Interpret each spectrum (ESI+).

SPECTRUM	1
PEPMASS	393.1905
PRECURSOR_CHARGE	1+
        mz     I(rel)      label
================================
   157.101        140  C12H13+
   161.097        144 C11H13O+
   241.122        149 C16H17O2+
   255.138        195 C17H19O2+
   269.154        173 C18H21O2+
   297.149        158 C19H21O3+ (C2H8O4 lost)
   311.164        139 C20H23O3+ (CH6O4 lost)
   315.160        211 C19H23O4+ (C2H6O3 lost)
   329.175        286 C20H25O4+ (CH2O2 + H2O lost)
   347.186        160 C20H27O5+ (CH2O2 lost)
   357.170        218 C21H25O5+ (2 H2O lost)
   375.142        155
   375.180        372 C21H27O6+ (H2O lost)
   393.191       1000 precursor
//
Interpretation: Ion C21H29O7+, likely [M+H]+ of C21H28O7; structure open. Retention time: 425 s.

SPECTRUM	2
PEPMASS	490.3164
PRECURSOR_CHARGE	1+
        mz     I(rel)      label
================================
    93.070         51    C7H9+
   110.096        873  C7H12N+
   416.316         91 C26H42NO3+ (C2H2O3 lost)
   454.295         30
   472.306        374 C28H42NO5+ (H2O lost)
   490.317       1000 precursor
//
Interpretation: The ion is C28H44NO6+. Retention time: 426 s.

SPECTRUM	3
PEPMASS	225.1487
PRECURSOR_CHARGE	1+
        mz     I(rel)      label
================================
    85.065         68   C5H9O+
    95.086         78   C7H11+
    99.044         63  C5H7O2+
   107.086        107   C8H11+
   109.101       1000   C8H13+
   119.086         71   C9H11+
   121.101        148   C9H13+
   147.117        165 C11H15+ (C2H6O3 lost)
   149.096        228 C10H13O+ (C3H8O2 lost)
   161.133         66 C12H17+ (CH2O2 + H2O lost)
   165.127         99 C11H17O+ (C2H4O2 lost)
   189.127        123 C13H17O+ (2 H2O lost)
   207.138        180 C13H19O2+ (H2O lost)
   225.148        265 precursor
//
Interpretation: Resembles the [M+H]+ spectrum of 7-methylidene-10-oxo-4-propan-2-ylundec-5-enoic acid (C=C(C=CC(CCC(=O)O)C(C)C)CCC(C)=O, m/z 253.1798); the precursor differs by -C2H4. (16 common, 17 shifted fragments) So [M+H]+ of C13H20O3. The formula is firmer than the structure. Retention time: 426 s.

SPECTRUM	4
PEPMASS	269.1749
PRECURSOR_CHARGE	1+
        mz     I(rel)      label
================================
   107.086        510   C8H11+
   121.101        345   C9H13+
   123.080        279
   135.080        495  C9H11O+
   149.096        336 C10H13O+
   167.107        433 C10H15O2+
   177.091        436
   191.107        502 C12H15O2+ (C3H10O2 lost)
   195.102       1000 C11H15O3+ (C4H10O lost)
   209.117        542 C12H17O3+ (C3H8O lost)
   233.154        292 C15H21O2+ (2 H2O lost)
   237.112        282
   251.128        438
   251.165        444 C15H23O3+ (H2O lost)
//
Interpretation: Ion C15H25O4+, likely [M+H]+ of C15H24O4; structure open. Retention time: 428 s.

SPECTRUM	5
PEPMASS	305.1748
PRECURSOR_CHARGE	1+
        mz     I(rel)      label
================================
   151.075        455 C9H11O2+
   157.101        141  C12H13+
   159.117        146  C12H15+
   189.127        176 C13H17O+
   191.107        125 C12H15O2+
   207.138        262 C13H19O2+ (C5H6O2 lost)
   245.117        151 C15H17O3+ (C3H8O lost)
   245.153        154 C16H21O2+ (C2H4O2 lost)
   259.133        158 C16H19O3+ (C2H6O lost)
   259.169        204 C17H23O2+ (CH2O2 lost)
   269.154        131 C18H21O2+ (2 H2O lost)
   287.128        169
   287.164        376 C18H23O3+ (H2O lost)
   305.174       1000 precursor
//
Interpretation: The ion is C18H25O4+. Retention time: 429 s.

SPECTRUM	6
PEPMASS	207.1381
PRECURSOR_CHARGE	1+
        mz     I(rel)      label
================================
   107.086        337   C8H11+
   109.065        198 C7H9O+ (C6H10O lost)
   109.101        703 C8H13+ (C5H6O2 lost)
   119.086        268 C9H11+ (C4H8O2 lost)
   121.101        223 C9H13+ (C4H6O2 lost)
   123.080        244
   147.081        183 C10H11O+ (C3H8O lost)
   147.117        562 C11H15+ (C2H4O2 lost)
   151.075        836 C9H11O2+ (C4H8 lost)
   161.133        253 C12H17+ (CH2O2 lost)
   165.128        747 C11H17O+ (C2H2O lost)
   179.143        273 C12H19O+ (CO lost)
   189.127        608 C13H17O+ (H2O lost)
   207.138       1000 precursor
//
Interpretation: The ion is C13H19O2+. Retention time: 432 s.

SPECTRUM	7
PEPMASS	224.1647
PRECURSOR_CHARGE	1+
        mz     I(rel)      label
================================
    93.070         50    C7H9+
   107.086         63   C8H11+
   109.101        298   C8H13+
   121.101         43   C9H13+
   123.081         47
   123.117         40   C9H15+
   147.117        118 C11H15+ (C2H7NO2 lost)
   151.075        278 C9H11O2+ (C4H11N lost)
   161.133         63 C12H17+ (CH5NO2 lost)
   165.127        187 C11H17O+ (C2H5NO lost)
   179.143        112 C12H19O+ (CH3NO lost)
   189.127        237 C13H17O+ (H2O + NH3 lost)
   207.138       1000 C13H19O2+ (NH3 lost)
   224.164         74 precursor
//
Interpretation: The ion is C13H22NO2+. Retention time: 433 s.

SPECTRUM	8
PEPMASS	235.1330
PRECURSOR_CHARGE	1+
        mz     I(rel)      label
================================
   119.086         59   C9H11+
   133.101         59  C10H13+
   147.117         77 C11H15+ (C3H4O3 lost)
   151.075        306 C9H11O2+ (C5H8O lost)
   161.096         56 C11H13O+ (C3H6O2 lost)
   175.076         94 C11H11O2+ (C3H8O lost)
   175.112        117 C12H15O+ (C2H4O2 lost)
   176.047         60
   177.091        528 C11H13O2+ (C3H6O lost)
   179.070         92 C10H11O3+ (C4H8 lost)
   189.127        110 C13H17O+ (CH2O2 lost)
   203.070         52
   217.122        105 C14H17O2+ (H2O lost)
   235.133       1000 precursor
//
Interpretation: Ion C14H19O3+, likely [M+H]+ of C14H18O3; structure open. Retention time: 433 s.

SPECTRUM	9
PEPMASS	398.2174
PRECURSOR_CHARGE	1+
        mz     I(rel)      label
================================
   285.148        349 C18H21O3+
   303.123        345 C17H19O5+ (C3H13NO2 lost)
   303.159        499 C18H23O4+ (C2H9NO3 lost)
   317.175        391 C19H25O4+ (CH7NO3 lost)
   321.170        367 C18H25O5+ (C2H7NO2 lost)
   331.154        328 C19H23O5+ (CH9NO2 lost)
   335.185        435 C19H27O5+ (CH5NO2 lost)
   345.170        534 C20H25O5+ (2 H2O + NH3 lost)
   349.128        333
   349.166        376 C19H25O6+ (CH7NO lost)
   363.143        405
   363.180       1000 C20H27O6+ (H2O + NH3 lost)
   381.147        362
   381.196        496
//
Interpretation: Ion C20H32NO7+, likely [M+NH4]+ of C20H28O7; structure open. Retention time: 434 s.

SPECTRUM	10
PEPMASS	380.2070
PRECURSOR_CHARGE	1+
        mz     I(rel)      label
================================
    95.086        220   C7H11+
   141.091        218 C8H13O2+
   185.133        224  C14H17+
   213.127        232 C15H17O+
   271.169        283 C18H23O2+
   281.155        219
   285.148        212 C18H21O3+ (C2H9NO3 lost)
   299.164        522 C19H23O3+ (CH7NO3 lost)
   303.159        222 C18H23O4+ (C2H7NO2 lost)
   317.175        533 C19H25O4+ (CH5NO2 lost)
   327.159        540 C20H23O4+ (2 H2O + NH3 lost)
   345.170        956 C20H25O5+ (H2O + NH3 lost)
   363.143        271
   363.180       1000 C20H27O6+ (NH3 lost)
//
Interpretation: Ion C20H30NO6+, likely [M+NH4]+ of C20H26O6; structure open. Retention time: 434 s.

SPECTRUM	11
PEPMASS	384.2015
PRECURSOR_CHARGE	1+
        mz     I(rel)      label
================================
   229.123        259
   243.138        270 C16H19O2+
   271.133        298 C17H19O3+
   289.143        401 C17H21O4+ (C2H9NO3 lost)
   303.159        448 C18H23O4+ (CH7NO3 lost)
   307.154        320 C17H23O5+ (C2H7NO2 lost)
   317.138        370 C18H21O5+ (CH9NO2 lost)
   321.170        538 C18H25O5+ (CH5NO2 lost)
   331.154        447 C19H23O5+ (2 H2O + NH3 lost)
   335.149        558 C18H23O6+ (CH7NO lost)
   343.152        336
   349.165       1000 C19H25O6+ (H2O + NH3 lost)
   349.202        410
   367.175        827 C19H27O7+ (NH3 lost)
//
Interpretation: Ion C19H30NO7+, likely [M+NH4]+ of C19H26O7; structure open. Retention time: 437 s.

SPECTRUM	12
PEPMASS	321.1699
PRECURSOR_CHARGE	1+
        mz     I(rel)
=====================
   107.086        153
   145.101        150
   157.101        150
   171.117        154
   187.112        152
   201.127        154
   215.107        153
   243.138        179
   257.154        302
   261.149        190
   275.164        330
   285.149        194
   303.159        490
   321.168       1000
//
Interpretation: Not annotated. Retention time: 438 s.

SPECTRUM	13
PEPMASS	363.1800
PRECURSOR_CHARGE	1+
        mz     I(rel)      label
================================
   119.086         97   C9H11+
   183.117         97  C14H15+
   257.154        112 C17H21O2+
   271.134         95 C17H19O3+ (C3H8O3 lost)
   271.169        106 C18H23O2+ (C2H4O4 lost)
   281.154         93 C19H21O2+ (CH6O4 lost)
   285.149        145 C18H21O3+ (C2H6O3 lost)
   299.164        223 C19H23O3+ (CH2O2 + H2O lost)
   303.160        103 C18H23O4+ (C2H4O2 lost)
   317.175        193 C19H25O4+ (CH2O2 lost)
   327.159        175 C20H23O4+ (2 H2O lost)
   331.155         89
   345.170        300 C20H25O5+ (H2O lost)
   363.180       1000 precursor
//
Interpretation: The ion is C20H27O6+. Retention time: 439 s.

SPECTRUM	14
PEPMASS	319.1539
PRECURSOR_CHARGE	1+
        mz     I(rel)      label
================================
   157.101        103  C12H13+
   171.117        117  C13H15+
   185.133         85  C14H17+
   213.127        112 C15H17O+
   217.122         90 C14H17O2+
   227.143         88 C16H19O+ (C2H4O4 lost)
   241.123        107 C16H17O2+ (C2H6O3 lost)
   255.138        146 C17H19O2+ (CH2O2 + H2O lost)
   259.133        123 C16H19O3+ (C2H4O2 lost)
   273.149        165 C17H21O3+ (CH2O2 lost)
   283.169         89
   301.143        233 C18H21O4+ (H2O lost)
   301.180        165
   319.152       1000 precursor
//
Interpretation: The ion is C18H23O5+. Retention time: 439 s.

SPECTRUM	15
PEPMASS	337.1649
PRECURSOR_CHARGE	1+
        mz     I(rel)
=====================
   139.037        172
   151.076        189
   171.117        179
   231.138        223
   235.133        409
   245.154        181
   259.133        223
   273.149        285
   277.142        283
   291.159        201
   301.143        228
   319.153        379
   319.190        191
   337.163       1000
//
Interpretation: No annotation. Retention time: 442 s.

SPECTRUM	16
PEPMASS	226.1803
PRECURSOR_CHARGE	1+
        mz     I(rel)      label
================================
    81.070        245    C6H9+
    83.086        210   C6H11+
    93.070         95    C7H9+
    95.086        204   C7H11+
    97.101        150   C7H13+
   107.086        165   C8H11+
   121.101        150   C9H13+
   163.148        347 C12H19+ (CH5NO2 lost)
   173.133         97 C13H17+ (2 H2O + NH3 lost)
   180.175        718 C12H22N+ (CH2O2 lost)
   181.159        109 C12H21O+ (CH3NO lost)
   198.185        102
   208.170         90 C13H22NO+ (H2O lost)
   226.180       1000 precursor
//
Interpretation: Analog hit: Brassylic acid | O=C(O)CCCCCCCCCCCC(=O)O | [M+H-H2O]+ | delta -0.9840 | +HN -O. (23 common, 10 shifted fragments) Ion formula C13H24NO2+. Suggests O replaced by NH (such as acid to amide). The scaffold is a hypothesis. Retention time: 444 s.

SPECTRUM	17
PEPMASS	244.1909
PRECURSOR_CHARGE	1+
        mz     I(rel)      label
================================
    81.070         70    C6H9+
    83.086         61   C6H11+
    95.086         63   C7H11+
    97.101         45   C7H13+
   107.086         61   C8H11+
   121.101         52   C9H13+
   163.148        140 C12H19+ (CH7NO3 lost)
   173.133         43 C13H17+ (H9NO3 lost)
   180.175        282 C12H22N+ (CH2O2 + H2O lost)
   181.159         59 C12H21O+ (CH5NO2 lost)
   198.185         54 C12H24NO+ (CH2O2 lost)
   208.170         65 C13H22NO+ (2 H2O lost)
   226.180       1000 C13H24NO2+ (H2O lost)
//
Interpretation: Ion C13H26NO3+, likely [M+H]+ of C13H25NO3; structure open. Retention time: 444 s.
Possible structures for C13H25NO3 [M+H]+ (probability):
- 13-amino-13-oxotridecanoic acid, NC(=O)CCCCCCCCCCCC(=O)O (in silico), p=21%
- none of these, p=79%

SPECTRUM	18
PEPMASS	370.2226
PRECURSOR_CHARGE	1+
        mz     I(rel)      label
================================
   149.096         59 C10H13O+
   187.112         58 C13H15O+
   205.122        108 C13H17O2+
   215.107         50
   233.118        133
   251.128        102 C14H19O4+
   289.180         66 C18H25O3+ (CH7NO3 lost)
   307.154         56 C17H23O5+ (C2H9NO lost)
   317.175         61 C19H25O4+ (2 H2O + NH3 lost)
   335.150         78
   335.185       1000 C19H27O5+ (H2O + NH3 lost)
   353.159         81
   353.196        136 C19H29O6+ (NH3 lost)
   370.224         54 precursor
//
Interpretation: Ion C19H32NO6+, likely [M+NH4]+ of C19H28O6; structure open. Retention time: 446 s.

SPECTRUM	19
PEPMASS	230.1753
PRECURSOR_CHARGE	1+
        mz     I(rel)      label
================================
    81.070         38
    93.070         50    C7H9+
    95.086         36
    97.065         53   C6H9O+
   107.086         67   C8H11+
   121.101         34
   135.117        289 C10H15+ (C2H9NO3 lost)
   152.143        158 C10H18N+ (C2H6O3 lost)
   153.127        200 C10H17O+ (C2H7NO2 lost)
   163.112         61 C11H15O+ (CH9NO2 lost)
   170.154         62 C10H20NO+ (C2H4O2 lost)
   180.138         55 C11H18NO+ (CH6O2 lost)
   198.149       1000 C11H20NO2+ (CH4O lost)
//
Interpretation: Ion C12H24NO3+, likely [M+H]+ of C12H23NO3; structure open. Retention time: 448 s.

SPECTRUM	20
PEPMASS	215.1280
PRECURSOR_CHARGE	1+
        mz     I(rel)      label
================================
    83.049        266   C5H7O+
    95.086         61   C7H11+
    97.065         78   C6H9O+
   101.060       1000  C5H9O2+
   111.044        959  C6H7O2+
   123.080        224
   129.055        894 C6H9O3+ (C5H10O lost)
   137.096         65 C9H13O+ (C2H6O3 lost)
   141.055         66 C7H9O3+ (C4H10O lost)
   147.065        588 C6H11O4+ (C5H8 lost)
   179.107         73 C11H15O2+ (2 H2O lost)
   197.097         64
   197.117         56 C11H17O3+ (H2O lost)
   215.128        564 precursor
//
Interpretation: Ion C11H19O4+, likely [M+H]+ of C11H18O4; structure open. Retention time: 449 s.

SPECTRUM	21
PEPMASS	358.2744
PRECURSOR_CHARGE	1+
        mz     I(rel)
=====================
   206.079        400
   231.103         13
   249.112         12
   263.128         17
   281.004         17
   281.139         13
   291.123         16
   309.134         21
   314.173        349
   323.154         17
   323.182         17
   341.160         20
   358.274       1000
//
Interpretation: Not annotated. Retention time: 450 s.

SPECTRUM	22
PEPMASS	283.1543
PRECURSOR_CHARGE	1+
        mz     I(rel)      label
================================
   107.086         80   C8H11+
   109.065         80   C7H9O+
   109.101         85   C8H13+
   121.101         81   C9H13+
   123.081        102
   151.112        166 C10H15O+
   179.107        554 C11H15O2+
   191.107        103 C12H15O2+ (C3H8O3 lost)
   205.123        162 C13H17O2+ (C2H6O3 lost)
   223.133       1000 C13H19O3+ (C2H4O2 lost)
   233.117         88 C14H17O3+ (CH6O2 lost)
   251.126         94
   265.144         89 C15H21O4+ (H2O lost)
   283.155        217 precursor
//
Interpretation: Ion C15H23O5+, likely [M+H]+ of C15H22O5; structure open. Retention time: 450 s.

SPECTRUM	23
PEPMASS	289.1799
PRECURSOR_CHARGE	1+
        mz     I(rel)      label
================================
    83.049         99   C5H7O+
   121.101         77   C9H13+
   135.080        212  C9H11O+
   149.096       1000 C10H13O+
   173.096         98 C12H13O+
   177.091        109 C11H13O2+
   187.112         85 C13H15O+
   213.128        130 C15H17O+ (C3H8O2 lost)
   231.138        149 C15H19O2+ (C3H6O lost)
   243.138        213 C16H19O2+ (C2H6O lost)
   243.175         98 C17H23O+ (CH2O2 lost)
   271.134        102
   271.170        200 C18H23O2+ (H2O lost)
   289.180        500 precursor
//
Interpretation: The ion is C18H25O3+. Retention time: 453 s.

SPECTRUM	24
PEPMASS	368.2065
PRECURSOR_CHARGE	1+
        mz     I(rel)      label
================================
   245.154        216 C16H21O2+
   259.170        162 C17H23O2+
   273.149        218 C17H21O3+ (C2H9NO3 lost)
   287.164        357 C18H23O3+ (CH7NO3 lost)
   291.159        148 C17H23O4+ (C2H7NO2 lost)
   301.143        148 C18H21O4+ (CH9NO2 lost)
   305.175        375 C18H25O4+ (CH5NO2 lost)
   309.169        180 C17H25O5+ (C2H5NO lost)
   315.159        341 C19H23O4+ (2 H2O + NH3 lost)
   319.154        180 C18H23O5+ (CH7NO lost)
   333.170        742 C19H25O5+ (H2O + NH3 lost)
   351.142        174
   351.181       1000 C19H27O6+ (NH3 lost)
   368.207        191 precursor
//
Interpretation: Ion C19H30NO6+, likely [M+NH4]+ of C19H26O6; structure open. Retention time: 455 s.

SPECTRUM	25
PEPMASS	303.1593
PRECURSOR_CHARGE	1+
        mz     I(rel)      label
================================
   151.039        171  C8H7O3+
   159.081        103 C11H11O+
   177.091        107 C11H13O2+
   187.075        371 C12H11O2+
   205.086        164 C12H13O3+ (C6H10O lost)
   217.086        144 C13H13O3+ (C5H10O lost)
   225.128        150 C16H17O+ (C2H6O3 lost)
   243.138        261 C16H19O2+ (C2H4O2 lost)
   247.097        919 C14H15O4+ (C4H8 lost)
   254.147        289
   257.154         99 C17H21O2+ (CH2O2 lost)
   267.139        220 C18H19O2+ (2 H2O lost)
   285.149       1000 C18H21O3+ (H2O lost)
   303.159        934 precursor
//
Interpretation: The ion is C18H23O4+. Retention time: 456 s.

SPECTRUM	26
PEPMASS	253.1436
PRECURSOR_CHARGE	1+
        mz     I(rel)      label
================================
   107.086        301   C8H11+
   119.086        216   C9H11+
   121.101       1000   C9H13+
   133.101        262  C10H13+
   147.117        432  C11H15+
   157.101        218 C12H13+ (C2H8O4 lost)
   161.096        176 C11H13O+ (C3H8O3 lost)
   165.128        218 C11H17O+ (C3H4O3 lost)
   175.112        679 C12H15O+ (C2H6O3 lost)
   193.122        425 C12H17O2+ (C2H4O2 lost)
   203.107        175 C13H15O2+ (CH6O2 lost)
   207.138        208 C13H19O2+ (CH2O2 lost)
   221.117        306 C13H17O3+ (CH4O lost)
   253.144        591 precursor
//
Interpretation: The ion is C14H21O4+. Retention time: 457 s.

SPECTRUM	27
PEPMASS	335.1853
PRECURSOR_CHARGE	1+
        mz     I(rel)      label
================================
   123.080        194
   145.101        214  C11H13+
   163.112        459 C11H15O+
   171.117        217  C13H15+
   187.112        202 C13H15O+
   229.123        201 C15H17O2+
   257.117        217 C16H17O3+ (C3H10O2 lost)
   257.153        250 C17H21O2+ (C2H6O3 lost)
   271.169        308 C18H23O2+ (CH2O2 + H2O lost)
   289.180        228 C18H25O3+ (CH2O2 lost)
   299.164        280 C19H23O3+ (2 H2O lost)
   317.138        237
   317.175        621 C19H25O4+ (H2O lost)
   335.184       1000 precursor
//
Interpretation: The ion is C19H27O5+. Retention time: 458 s.

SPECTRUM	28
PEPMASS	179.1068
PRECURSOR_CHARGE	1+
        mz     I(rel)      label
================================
    91.054         46 C7H7+ (C4H8O2 lost)
    93.070         93 C7H9+ (C4H6O2 lost)
   105.070         90 C8H9+ (C3H6O2 lost)
   107.086        229 C8H11+ (C3H4O2 lost)
   119.086         58 C9H11+ (C2H4O2 lost)
   121.065         59 C8H9O+ (C3H6O lost)
   133.101        405 C10H13+ (CH2O2 lost)
   135.117         24 C10H15+ (CO2 lost)
   137.060         28 C8H9O2+ (C3H6 lost)
   137.096         50 C9H13O+ (C2H2O lost)
   151.075         25 C9H11O2+ (C2H4 lost)
   151.112         38 C10H15O+ (CO lost)
   161.096        312 C11H13O+ (H2O lost)
   179.107       1000 precursor
//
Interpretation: The ion is C11H15O2+. Retention time: 458 s.

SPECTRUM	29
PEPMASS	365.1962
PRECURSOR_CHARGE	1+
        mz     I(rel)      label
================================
   125.060        309  C7H9O2+
   171.117        188  C13H15+
   219.138        386 C14H19O2+
   231.174        503 C16H23O+
   241.159        191 C17H21O+
   259.170        460 C17H23O2+
   277.180       1000 C17H25O3+ (C3H4O3 lost)
   283.169        366 C19H23O2+ (CH6O4 lost)
   287.164        280 C18H23O3+ (C2H6O3 lost)
   301.180        483 C19H25O3+ (CH2O2 + H2O lost)
   305.175        235 C18H25O4+ (C2H4O2 lost)
   329.175        410 C20H25O4+ (2 H2O lost)
   347.185        790 C20H27O5+ (H2O lost)
   365.195        957 precursor
//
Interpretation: Ion C20H29O6+, likely [M+H]+ of C20H28O6; structure open. Retention time: 460 s.

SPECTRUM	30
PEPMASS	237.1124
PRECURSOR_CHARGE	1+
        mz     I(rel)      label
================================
   125.060        129  C7H9O2+
   131.086        362  C10H11+
   133.101        116  C10H13+
   135.080        122  C9H11O+
   149.096        235 C10H13O+ (C3H4O3 lost)
   159.081        634 C11H11O+ (C2H6O3 lost)
   163.075        140 C10H11O2+ (C3H6O2 lost)
   177.091        756 C11H13O2+ (C2H4O2 lost)
   187.075        659 C12H11O2+ (CH6O2 lost)
   191.107        135 C12H15O2+ (CH2O2 lost)
   205.086        401 C12H13O3+ (CH4O lost)
   219.102         98 C13H15O3+ (H2O lost)
   219.138         87
   237.112       1000 precursor
//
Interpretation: The ion is C13H17O4+. Retention time: 462 s.

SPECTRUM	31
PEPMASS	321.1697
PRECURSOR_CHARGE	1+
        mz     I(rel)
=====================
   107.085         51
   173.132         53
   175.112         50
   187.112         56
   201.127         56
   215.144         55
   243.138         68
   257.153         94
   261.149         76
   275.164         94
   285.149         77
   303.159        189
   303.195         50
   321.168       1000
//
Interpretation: No confident match or formula. Retention time: 463 s.

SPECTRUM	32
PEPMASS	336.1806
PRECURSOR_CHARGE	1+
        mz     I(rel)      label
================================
    81.070         63    C6H9+
    93.070         79    C7H9+
   105.070         62    C8H9+
   107.086        802   C8H11+
   109.101        102   C8H13+
   121.065        603   C8H9O+
   123.080        272
   125.096         77  C8H13O+
   135.080       1000  C9H11O+
   149.060         81  C9H9O2+
   166.086        709 C9H12NO2+
   301.143         67 C18H21O4+ (H2O + NH3 lost)
   319.154         82 C18H23O5+ (NH3 lost)
   336.185         61 precursor
//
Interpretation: The ion is C18H26NO5+. Retention time: 464 s.

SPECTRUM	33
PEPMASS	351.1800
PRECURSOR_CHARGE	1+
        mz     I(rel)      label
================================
   107.086        168   C8H11+
   119.086        200   C9H11+
   149.096        174 C10H13O+
   187.112        166 C13H15O+
   245.154        224 C16H21O2+
   273.149        252 C17H21O3+ (C2H6O3 lost)
   287.164        324 C18H23O3+ (CH2O2 + H2O lost)
   291.159        194 C17H23O4+ (C2H4O2 lost)
   293.137        208
   305.174        247 C18H25O4+ (CH2O2 lost)
   315.159        223 C19H23O4+ (2 H2O lost)
   319.154        180 C18H23O5+ (CH4O lost)
   333.169        396 C19H25O5+ (H2O lost)
   351.179       1000 precursor
//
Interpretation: Ion C19H27O6+, likely [M+H]+ of C19H26O6; structure open. Retention time: 465 s.

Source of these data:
Source given for the study: environmental samples
Mass spectrometer: Q Exactive
Sample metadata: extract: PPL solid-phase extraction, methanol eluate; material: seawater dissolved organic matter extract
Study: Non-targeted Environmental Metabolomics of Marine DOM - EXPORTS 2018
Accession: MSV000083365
